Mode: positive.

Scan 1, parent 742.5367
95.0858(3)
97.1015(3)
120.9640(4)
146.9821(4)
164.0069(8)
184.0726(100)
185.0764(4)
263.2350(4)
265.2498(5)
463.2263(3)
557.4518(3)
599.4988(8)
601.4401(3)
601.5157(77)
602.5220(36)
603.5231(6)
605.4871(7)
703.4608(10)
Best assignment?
The ion is C41H77NO8P+. Class: Glycerophospholipids. Retention 8.7 min.
Assigned peaks: 184.0726 C5H15NO4P+; 601.5157 C39H69O4+; 605.4871 C34H70O6P+

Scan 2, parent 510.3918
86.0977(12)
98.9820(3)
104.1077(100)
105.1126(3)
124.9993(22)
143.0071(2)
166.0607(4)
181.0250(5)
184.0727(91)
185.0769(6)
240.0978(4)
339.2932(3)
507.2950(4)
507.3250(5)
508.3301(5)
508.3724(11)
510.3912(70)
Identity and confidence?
C26H56NO6P, seen as [M+H]+: LPC O-18:0. Belongs to ether lysophosphatidylcholine. Retention 7.2 min.
Assigned peaks: 104.1077 C5H14NO+; 124.9993 C2H6O4P+; 184.0727 C5H15NO4P+; 510.3912 precursor

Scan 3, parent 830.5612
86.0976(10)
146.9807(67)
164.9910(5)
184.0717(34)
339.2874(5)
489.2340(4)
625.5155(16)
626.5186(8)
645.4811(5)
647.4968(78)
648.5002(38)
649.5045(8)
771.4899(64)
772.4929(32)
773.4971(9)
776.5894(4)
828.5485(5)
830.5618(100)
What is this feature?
[M+Na]+ of PC 38:5, C46H82NO8P. Retention 9.2 min.
Assigned peaks: 146.9807 C2H5NaO4P+; 184.0717 C9H12O4+•; 771.4899 C43H73NaO8P+ loss of C3H9N; 772.4929 C42H72NNaO8P+ loss of C4H10; 830.5618 precursor

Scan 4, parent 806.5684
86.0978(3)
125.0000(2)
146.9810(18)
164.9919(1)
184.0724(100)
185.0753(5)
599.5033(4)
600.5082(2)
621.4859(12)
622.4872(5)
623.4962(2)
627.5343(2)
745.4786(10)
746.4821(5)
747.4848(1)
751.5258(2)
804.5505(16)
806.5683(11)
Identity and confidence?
Ion C46H81NO8P+, likely [M+H]+ of C46H80NO8P; structure open. Class: Glycerophospholipids. Retention 8.5 min.
Assigned peaks: 184.0724 C5H15NO4P+; 599.5033 C39H67O4+; 806.5683 precursor

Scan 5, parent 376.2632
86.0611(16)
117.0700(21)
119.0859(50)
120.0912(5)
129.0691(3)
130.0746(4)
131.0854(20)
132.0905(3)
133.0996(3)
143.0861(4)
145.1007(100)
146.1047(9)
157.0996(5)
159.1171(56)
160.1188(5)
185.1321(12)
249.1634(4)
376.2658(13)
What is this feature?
The ion is C26H34NO+. Retention 7.4 min.
Assigned peaks: 117.0700 C9H9+; 119.0859 C9H11+; 131.0854 C10H11+; 143.0861 C11H11+; 145.1007 C11H13+; 159.1171 C12H15+; 185.1321 C14H17+; 376.2658 precursor

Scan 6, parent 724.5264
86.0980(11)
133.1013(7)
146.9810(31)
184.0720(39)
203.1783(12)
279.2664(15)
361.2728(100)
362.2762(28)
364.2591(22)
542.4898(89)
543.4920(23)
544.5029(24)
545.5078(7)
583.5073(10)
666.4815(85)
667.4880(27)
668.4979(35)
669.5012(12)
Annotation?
The ion is C41H75NO7P+. Class: Glycerophospholipids. Retention 8.6 min.
Assigned peaks: 133.1013 C10H13+; 184.0720 C5H15NO4P+; 203.1783 C15H23+; 279.2664 C19H35O+; 361.2728 C23H37O3+; 364.2591 C18H39NO4P+; 583.5073 C39H67O3+; 666.4815 C38H69NO6P+ loss of C3H6O; 668.4979 C38H71NO6P+ loss of C3H4O

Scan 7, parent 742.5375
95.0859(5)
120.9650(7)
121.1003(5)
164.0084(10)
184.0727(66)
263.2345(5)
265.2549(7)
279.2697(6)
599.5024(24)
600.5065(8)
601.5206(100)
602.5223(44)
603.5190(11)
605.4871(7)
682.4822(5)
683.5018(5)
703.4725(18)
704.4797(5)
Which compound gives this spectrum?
The ion is C41H77NO8P+. Class: Glycerophospholipids. Retention 8.2 min.
Assigned peaks: 95.0859 C7H11+; 121.1003 C9H13+; 184.0727 C5H15NO4P+; 279.2697 C19H35O+; 599.5024 C39H67O4+; 601.5206 C39H69O4+; 605.4871 C34H70O6P+; 682.4822 C38H69NO7P+ loss of C3H8O; 683.5018 C39H72O7P+ loss of C2H5NO

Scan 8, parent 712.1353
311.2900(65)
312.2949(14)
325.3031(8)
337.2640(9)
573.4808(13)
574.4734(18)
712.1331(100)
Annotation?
Not annotated. Retention 10.0 min.

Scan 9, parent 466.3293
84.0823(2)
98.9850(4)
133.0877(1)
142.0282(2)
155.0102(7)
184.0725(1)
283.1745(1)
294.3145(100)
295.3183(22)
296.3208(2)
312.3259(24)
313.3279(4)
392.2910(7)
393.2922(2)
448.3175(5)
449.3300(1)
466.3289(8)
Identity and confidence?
Ion C23H49NO6P+, likely [M+H]+ of C23H48NO6P; structure open. Class: Glycerophospholipids. Retention 7.1 min.
Assigned peaks: 155.0102 C3H8O5P+; 294.3145 C20H40N+; 312.3259 C20H42NO+; 392.2910 C20H43NO4P+ loss of C3H6O2; 448.3175 C23H47NO5P+ loss of H2O; 466.3289 precursor
Ranked candidates for C23H48NO6P [M+H]+: CCCCCCCCC=CCCCCCCCCNCCOP(=O)(O)OCC(O)CO (in silico) 0.09; not listed 0.91

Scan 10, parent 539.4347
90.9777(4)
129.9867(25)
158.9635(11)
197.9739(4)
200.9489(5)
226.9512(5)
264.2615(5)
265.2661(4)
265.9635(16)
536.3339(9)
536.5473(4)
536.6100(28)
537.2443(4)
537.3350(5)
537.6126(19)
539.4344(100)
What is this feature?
Not annotated. Retention 10.7 min.

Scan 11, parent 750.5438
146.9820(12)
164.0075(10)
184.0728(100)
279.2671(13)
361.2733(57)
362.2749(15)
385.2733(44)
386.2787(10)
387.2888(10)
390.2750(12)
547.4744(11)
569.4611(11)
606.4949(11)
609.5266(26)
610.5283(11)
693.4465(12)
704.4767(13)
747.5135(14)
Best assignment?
The ion is C43H77NO7P+. Class: Glycerophospholipids. Retention 8.0 min.
Assigned peaks: 184.0728 C5H15NO4P+; 279.2671 C19H35O+; 361.2733 C23H37O3+; 387.2888 C25H39O3+; 390.2750 C20H41NO4P+; 609.5266 C41H69O3+; 704.4767 C41H69O7P+•

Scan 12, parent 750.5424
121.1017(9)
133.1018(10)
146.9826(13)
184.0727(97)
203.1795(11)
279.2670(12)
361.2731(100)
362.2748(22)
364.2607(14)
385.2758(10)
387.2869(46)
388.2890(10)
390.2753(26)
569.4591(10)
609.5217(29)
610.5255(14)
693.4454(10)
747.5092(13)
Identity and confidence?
The ion is C43H77NO7P+. Class: Glycerophospholipids. Retention 8.5 min.
Assigned peaks: 121.1017 C9H13+; 133.1018 C10H13+; 184.0727 C5H15NO4P+; 203.1795 C15H23+; 279.2670 C19H35O+; 361.2731 C23H37O3+; 364.2607 C18H39NO4P+; 387.2869 C25H39O3+; 390.2753 C20H41NO4P+

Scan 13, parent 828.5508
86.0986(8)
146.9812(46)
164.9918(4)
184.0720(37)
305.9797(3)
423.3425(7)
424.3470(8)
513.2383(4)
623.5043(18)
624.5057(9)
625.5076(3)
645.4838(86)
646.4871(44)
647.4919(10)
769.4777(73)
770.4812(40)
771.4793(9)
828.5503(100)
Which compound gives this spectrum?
The ion is C46H80NNaO8P+. Class: Glycerophospholipids. Retention 8.6 min.
Assigned peaks: 146.9812 C2H5NaO4P+; 164.9918 C2H7NaO5P+; 423.3425 C24H48NaO4+; 513.2383 C27H39NaO6P+; 769.4777 C43H71NaO8P+ loss of C3H9N; 770.4812 C43H72NaO8P+•; 828.5503 precursor

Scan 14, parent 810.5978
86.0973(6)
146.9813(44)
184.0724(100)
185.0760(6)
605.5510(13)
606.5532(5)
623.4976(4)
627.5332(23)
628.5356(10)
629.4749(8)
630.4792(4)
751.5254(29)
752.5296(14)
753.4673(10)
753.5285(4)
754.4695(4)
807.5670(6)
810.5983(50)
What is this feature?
The ion is C44H86NNaO8P+. Class: Glycerophospholipids. Retention 8.4 min.
Assigned peaks: 86.0973 C5H12N+; 146.9813 C2H5NaO4P+; 751.5254 C41H77NaO8P+ loss of C3H9N; 810.5983 precursor

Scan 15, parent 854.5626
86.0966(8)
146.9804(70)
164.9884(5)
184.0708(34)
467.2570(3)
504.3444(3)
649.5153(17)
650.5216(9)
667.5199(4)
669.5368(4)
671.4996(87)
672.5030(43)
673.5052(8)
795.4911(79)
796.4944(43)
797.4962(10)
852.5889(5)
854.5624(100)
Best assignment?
Ion C48H82NNaO8P+, likely [M+Na]+ of C48H82NO8P; structure open. Class: Glycerophospholipids. Retention 8.9 min.
Assigned peaks: 86.0966 C5H12N+; 650.5216 C37H74NNaO4P+; 795.4911 C45H73NaO8P+ loss of C3H9N; 854.5624 precursor

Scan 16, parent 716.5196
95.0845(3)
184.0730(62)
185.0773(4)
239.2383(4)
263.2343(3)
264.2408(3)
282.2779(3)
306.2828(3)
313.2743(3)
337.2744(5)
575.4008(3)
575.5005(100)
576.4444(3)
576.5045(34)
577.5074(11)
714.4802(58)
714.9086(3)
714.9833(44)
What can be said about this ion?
The ion is C39H75NO8P+. Class: Glycerophospholipids. Retention 8.6 min.
Assigned peaks: 184.0730 C5H15NO4P+; 337.2744 C21H37O3+; 575.5005 C37H67O4+

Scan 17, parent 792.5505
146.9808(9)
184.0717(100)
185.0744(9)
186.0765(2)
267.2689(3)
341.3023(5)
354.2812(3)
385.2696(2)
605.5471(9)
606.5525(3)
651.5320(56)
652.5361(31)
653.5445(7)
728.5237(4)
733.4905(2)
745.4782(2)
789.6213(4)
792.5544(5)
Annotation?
The ion is C45H79NO8P+. Class: Glycerophospholipids. Retention 9.0 min.
Assigned peaks: 184.0717 C9H12O4+•; 605.5471 C39H73O4+

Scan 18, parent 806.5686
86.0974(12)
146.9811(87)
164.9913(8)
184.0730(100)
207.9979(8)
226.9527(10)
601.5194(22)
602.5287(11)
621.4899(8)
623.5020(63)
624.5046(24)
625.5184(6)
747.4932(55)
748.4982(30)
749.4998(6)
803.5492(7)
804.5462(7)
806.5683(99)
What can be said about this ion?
Ion C46H81NO8P+, likely [M+H]+ of C46H80NO8P; structure open. Class: Glycerophospholipids. Retention 12.1 min.
Assigned peaks: 86.0974 C5H12N+; 184.0730 C5H15NO4P+; 601.5194 C39H69O4+; 747.4932 C43H72O8P+ loss of C3H9N; 748.4982 C43H73O8P+•; 806.5683 precursor

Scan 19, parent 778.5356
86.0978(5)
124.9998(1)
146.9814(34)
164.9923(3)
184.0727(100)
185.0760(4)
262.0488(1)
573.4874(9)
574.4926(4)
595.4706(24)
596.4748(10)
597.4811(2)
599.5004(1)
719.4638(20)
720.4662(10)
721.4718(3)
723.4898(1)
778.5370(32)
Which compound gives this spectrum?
[M+H]+ of PC 36:6, C44H76NO8P. Retention 8.3 min.
Assigned peaks: 184.0727 C5H15NO4P+; 573.4874 C37H65O4+; 719.4638 C41H68O8P+ loss of C3H9N; 778.5370 precursor

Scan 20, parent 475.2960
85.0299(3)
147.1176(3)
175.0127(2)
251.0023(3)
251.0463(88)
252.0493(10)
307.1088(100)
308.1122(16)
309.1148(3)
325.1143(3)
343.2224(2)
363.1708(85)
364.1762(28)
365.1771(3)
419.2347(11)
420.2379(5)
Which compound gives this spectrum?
Ion C28H44O4P+, likely [M+H]+ of C28H43O4P; structure open. Class: Organic phosphoric acids and derivatives. Retention 7.7 min.
Assigned peaks: 251.0463 C12H12O4P+; 307.1088 C16H20O4P+; 363.1708 C20H28O4P+; 419.2347 C24H36O4P+ loss of C4H8
Ranked candidates for C28H43O4P [M+H]+: bis(2,4-ditert-butylphenyl) hydrogen phosphate, CC(C)(C)c1ccc(OP(=O)(O)Oc2ccc(C(C)(C)C)cc2C(C)(C)C)c(C(C)(C)C)c1 0.30; bis(2,6-ditert-butylphenyl) hydrogen phosphate, CC(C)(C)c1cccc(C(C)(C)C)c1OP(=O)(O)Oc1c(C(C)(C)C)cccc1C(C)(C)C 0.07; CC(C)(C)CC(C)(C)c1ccc(OP(=O)(O)Oc2ccc(C(C)(C)CC(C)(C)C)cc2)cc1 0.04; bis(3,5-ditert-butylphenyl) hydrogen phosphate, CC(C)(C)c1cc(OP(=O)(O)Oc2cc(C(C)(C)C)cc(C(C)(C)C)c2)cc(C(C)(C)C)c1 0.03; not listed 0.56

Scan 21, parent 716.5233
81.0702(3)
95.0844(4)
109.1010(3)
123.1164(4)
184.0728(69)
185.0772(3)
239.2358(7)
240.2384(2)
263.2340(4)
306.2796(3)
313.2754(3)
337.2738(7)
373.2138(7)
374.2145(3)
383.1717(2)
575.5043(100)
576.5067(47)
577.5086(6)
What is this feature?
The ion is C39H75NO8P+. Class: Glycerophospholipids. Retention 7.8 min.
Assigned peaks: 123.1164 C9H15+; 184.0728 C5H15NO4P+; 239.2358 C16H31O+; 337.2738 C21H37O3+; 575.5043 C37H67O4+

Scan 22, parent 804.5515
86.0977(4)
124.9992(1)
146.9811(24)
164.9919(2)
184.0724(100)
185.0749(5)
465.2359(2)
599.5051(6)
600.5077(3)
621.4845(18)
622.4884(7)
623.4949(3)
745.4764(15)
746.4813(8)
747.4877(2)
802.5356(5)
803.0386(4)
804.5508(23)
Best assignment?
[M+H]+ of PC 38:7, C46H78NO8P. Retention 8.5 min.
Assigned peaks: 184.0724 C5H15NO4P+; 599.5051 C39H67O4+; 745.4764 C43H70O8P+ loss of C3H9N; 804.5508 precursor

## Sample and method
Source: Mus musculus
Acquired on: impact
Study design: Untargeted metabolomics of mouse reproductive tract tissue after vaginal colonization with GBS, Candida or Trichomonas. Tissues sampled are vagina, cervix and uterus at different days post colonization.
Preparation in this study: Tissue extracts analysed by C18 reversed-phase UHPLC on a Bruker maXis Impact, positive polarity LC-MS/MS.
This injection: method: C18 RP-UHPLC positive maXis Impact; material: vagina; treatment: Candida colonization
